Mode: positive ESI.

{"title": "F1", "precursor_mz": 925.7515, "charge": "1+", "peak_mz": [111.116, 139.076, 163.149, 193.086, 289.289, 307.300, 427.357, 445.369, 446.372, 463.378], "int": [30, 148, 32, 81, 123, 144, 62, 999, 182, 55], "assignment": ["", "C8H11O2+", "", "C11H13O3+", "C21H37+", "C21H39O+", "C29H47O2+", "C29H49O3+", "", "C29H51O4+"]}
ID: Composition C58H101O8+; not identified further. (p = 0.90). tR 15.6 min.

{"title": "F2", "precursor_mz": 463.3808, "charge": "1+", "peak_mz": [139.075, 167.070, 177.091, 399.362, 403.358, 417.372, 427.357, 445.368, 446.372, 463.378], "int": [195, 97, 613, 104, 120, 91, 227, 999, 261, 590], "assignment": ["C8H11O2+", "C9H11O3+", "C11H13O2+", "C28H47O+", "C27H47O2+", "C28H49O2+", "C29H47O2+", "C29H49O3+", "", "precursor"]}
ID: C29H51O4+; most likely C29H50O4 as [M+H]+. No structure assigned. (p = 0.85). tR 15.6 min.
Structure candidates for C29H50O4 [M+H]+, most likely first: CC1=C(C)C(=O)C2(CCC(C)(O)CCCC(C)CCCC(C)CCCC(C)C)OC2(C)C1=O: 12%; Alpha-Tocospiro A, CC(=O)C1(O)C(C)=C(C)C(=O)C12CCC(C)(CCCC(C)CCCC(C)CCCC(C)C)O2: 11%; CC1=C(CCC(C)(O)CCCC(C)CCCC(C)CCCC(C)C)C(=O)C2(C)OC2(C)C1=O: 11%; CC(=O)C12OC(C)(CCCC(C)CCCC(C)CCCC(C)C)CCC1(O)C(=O)C(C)=C2C: 5%; CC1=C2CCC(C)(CCCC(C)CCCC(C)CCCC(C)C)OC23OC3(C)C(C)(O)C1=O: 3%; none of these: 58%

{"title": "F3", "precursor_mz": 514.3916, "charge": "1+", "peak_mz": [109.065, 109.101, 181.086, 205.195, 235.206, 379.394, 437.344, 455.353, 497.364, 498.368], "int": [246, 187, 879, 551, 816, 198, 175, 826, 999, 207], "assignment": ["C7H9O+", "C8H13+", "C10H13O3+", "C15H25+", "C16H27O+", "", "C30H45O2+", "C30H47O3+", "C32H49O4+", ""]}
ID: Precursor ion composition C32H52NO4+; no structure assigned. tR 15.7 min.

{"title": "F4", "precursor_mz": 453.3749, "charge": "1+", "peak_mz": [201.164, 202.168, 203.180, 205.159, 215.179, 219.174, 233.190, 421.347, 422.350, 453.373], "int": [579, 52, 147, 249, 142, 81, 343, 999, 241, 710], "assignment": ["C15H21+", "", "", "C14H21O+", "C16H23+", "C15H23O+", "C16H25O+", "C30H45O+", "", "precursor"]}
ID: Composition C31H49O2+; not identified further. (p = 0.99). tR 15.8 min.

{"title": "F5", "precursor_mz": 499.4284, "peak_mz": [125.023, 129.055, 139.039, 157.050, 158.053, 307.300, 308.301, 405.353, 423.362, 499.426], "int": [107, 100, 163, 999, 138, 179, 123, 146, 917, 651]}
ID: No annotation. tR 15.8 min.

{"title": "F6", "precursor_mz": 455.3909, "charge": "1+", "peak_mz": [109.101, 157.123, 191.179, 203.180, 205.195, 217.195, 237.185, 251.201, 299.273, 455.389], "int": [157, 869, 327, 180, 551, 234, 206, 144, 161, 999], "assignment": ["C8H13+", "C9H17O2+", "", "", "C15H25+", "C16H25+", "C15H25O2+", "C16H27O2+", "C22H35+", "precursor"]}
ID: Composition C31H51O2+; not identified further. (p = 1.00). tR 15.8 min.

{"title": "F7", "precursor_mz": 483.3858, "charge": "1+", "peak_mz": [191.179, 203.179, 205.194, 209.191, 251.200, 405.351, 423.363, 424.367, 465.374, 483.385], "int": [90, 38, 26, 30, 30, 98, 200, 44, 41, 999], "assignment": ["", "", "C15H25+", "C14H25O+", "C16H27O2+", "C30H45+", "C30H47O+", "", "C32H49O2+", "precursor"]}
ID: C32H51O3+; most likely C32H50O3 as [M+H]+. No structure assigned. Class: Prenol lipids. (p = 0.88). tR 15.8 min.

{"title": "F8", "precursor_mz": 500.4131, "charge": "1+", "peak_mz": [109.103, 125.097, 167.035, 217.196, 231.212, 405.352, 423.363, 424.366, 483.385, 500.409], "int": [46, 65, 44, 47, 73, 194, 999, 191, 117, 120], "assignment": ["", "C8H13O+", "", "C16H25+", "", "C30H45+", "C30H47O+", "", "C32H51O3+", "precursor"]}
ID: C32H54NO3+; most likely C32H50O3 as [M+NH4]+. No structure assigned. (p = 0.96). tR 15.9 min.

{"title": "F9", "precursor_mz": 473.4016, "charge": "1+", "peak_mz": [109.101, 203.179, 217.196, 223.169, 237.185, 347.293, 441.373, 442.376, 455.389, 473.399], "int": [182, 183, 190, 98, 101, 104, 999, 182, 137, 249], "assignment": ["C8H13+", "", "C16H25+", "C14H23O2+", "C15H25O2+", "C23H39O2+", "C30H49O2+", "", "C31H51O2+", "precursor"]}
ID: Composition C31H53O3+; not identified further. Class: Prenol lipids. (p = 1.00). tR 15.9 min.

{"title": "F10", "precursor_mz": 496.3995, "charge": "1+", "peak_mz": [87.045, 127.039, 155.070, 163.149, 317.320, 335.328, 353.342, 419.353, 461.367, 479.373], "int": [230, 295, 742, 209, 649, 810, 597, 999, 290, 336], "assignment": ["C4H7O2+", "C6H7O3+", "C8H11O3+", "", "C23H41+", "", "C23H45O2+", "C27H47O3+", "", "C29H51O5+"]}
ID: C29H54NO5+; most likely C29H50O5 as [M+NH4]+. No structure assigned. (p = 0.96). tR 15.9 min.

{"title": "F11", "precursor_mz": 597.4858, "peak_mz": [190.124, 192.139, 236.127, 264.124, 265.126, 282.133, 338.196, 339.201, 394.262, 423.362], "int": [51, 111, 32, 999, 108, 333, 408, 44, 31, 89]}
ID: Not annotated. tR 16.0 min.

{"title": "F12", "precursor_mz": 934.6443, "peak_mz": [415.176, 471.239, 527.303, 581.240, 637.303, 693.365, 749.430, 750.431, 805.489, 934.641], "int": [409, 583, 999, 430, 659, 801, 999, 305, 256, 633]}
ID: No annotation. tR 16.0 min.

{"title": "F13", "precursor_mz": 499.4283, "charge": "1+", "peak_mz": [173.132, 201.163, 221.191, 421.346, 422.354, 423.362, 439.356, 481.369, 483.384, 499.427], "int": [195, 190, 135, 849, 157, 680, 154, 155, 275, 999], "assignment": ["C13H17+", "C15H21+", "C15H25O+", "C30H45O+", "C30H46O+•", "C30H47O+", "C30H47O2+", "", "", "precursor"]}
ID: Composition C32H55N2O2+; not identified further. This ion alone may not settle the call. (p = 0.90). tR 16.0 min.

{"title": "F14", "precursor_mz": 674.5228, "charge": "1+", "peak_mz": [95.086, 163.112, 193.122, 199.133, 239.236, 267.158, 313.273, 314.278, 401.254, 505.387], "int": [78, 76, 151, 136, 63, 410, 999, 101, 173, 108], "assignment": ["C7H11+", "C11H15O+", "C12H17O2+", "C11H19O3+", "C16H31O+", "C15H23O4+", "C19H37O3+", "", "C21H37O7+", ""]}
ID: C37H72NO9+; most likely C37H68O9 as [M+NH4]+. No structure assigned. (p = 0.92). tR 16.0 min.

{"title": "F15", "precursor_mz": 465.3754, "charge": "1+", "peak_mz": [149.132, 161.132, 177.164, 189.164, 191.179, 215.180, 269.228, 405.353, 406.355, 465.373], "int": [28, 52, 31, 37, 29, 26, 42, 227, 52, 999], "assignment": ["", "", "C13H21+", "", "", "C16H23+", "", "C30H45+", "", "precursor"]}
ID: Composition C32H49O2+; not identified further. (p = 0.99). tR 16.0 min.

{"title": "F16", "precursor_mz": 421.3484, "charge": "1+", "peak_mz": [189.128, 191.180, 203.179, 217.158, 217.196, 229.159, 257.190, 309.257, 403.336, 421.347], "int": [35, 114, 40, 111, 36, 52, 31, 52, 30, 999], "assignment": ["C13H17O+", "", "", "C15H21O+", "C16H25+", "C16H21O+", "C18H25O+", "C23H33+", "C30H43+", "precursor"]}
ID: Composition C30H45O+; not identified further. Class: Prenol lipids. (p = 1.00) May be an in-source fragment of F13. tR 16.0 min.

{"title": "F17", "precursor_mz": 463.3821, "charge": "1+", "peak_mz": [139.076, 167.071, 177.092, 399.362, 403.358, 417.372, 427.358, 445.370, 446.372, 463.380], "int": [151, 96, 588, 122, 96, 97, 208, 999, 226, 598], "assignment": ["C8H11O2+", "C9H11O3+", "C11H13O2+", "C28H47O+", "C27H47O2+", "C28H49O2+", "C29H47O2+", "C29H49O3+", "", "precursor"]}
ID: Composition C29H51O4+; not identified further. (p = 1.00). tR 16.2 min.

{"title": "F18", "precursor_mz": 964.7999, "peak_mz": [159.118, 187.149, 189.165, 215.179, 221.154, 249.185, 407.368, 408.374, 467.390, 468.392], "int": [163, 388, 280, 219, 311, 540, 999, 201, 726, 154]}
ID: Unknown. tR 16.3 min.

{"title": "F19", "precursor_mz": 432.3861, "charge": "1+", "peak_mz": [109.102, 151.148, 191.180, 205.196, 231.210, 329.320, 369.353, 370.355, 387.362, 415.358], "int": [56, 92, 66, 168, 107, 252, 999, 204, 159, 129], "assignment": ["C8H13+", "C11H19+", "", "C15H25+", "C17H27+", "C24H41+", "C27H45+", "", "C27H47O+", "C28H47O2+"]}
ID: Ion formula probably C28H50NO2+. (p = 0.89). tR 16.3 min.

{"title": "F20", "precursor_mz": 395.3693, "charge": "1+", "peak_mz": [109.100, 123.116, 137.133, 151.149, 165.164, 189.164, 203.180, 205.195, 221.228, 395.368], "int": [195, 221, 282, 167, 167, 340, 201, 218, 279, 999], "assignment": ["C8H13+", "", "C10H17+", "", "C12H21+", "", "", "C15H25+", "", "precursor"]}
ID: Composition C29H47+; not identified further. (p = 0.99). tR 16.3 min.

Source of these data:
Source given for the study: eudicotyledons
Mass spectrometer: Maxis II q-TOF
Preparation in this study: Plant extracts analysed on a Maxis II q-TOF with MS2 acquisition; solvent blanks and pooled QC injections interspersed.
Project: Various plant parts
Keywords: Euphorbia, LC-MS
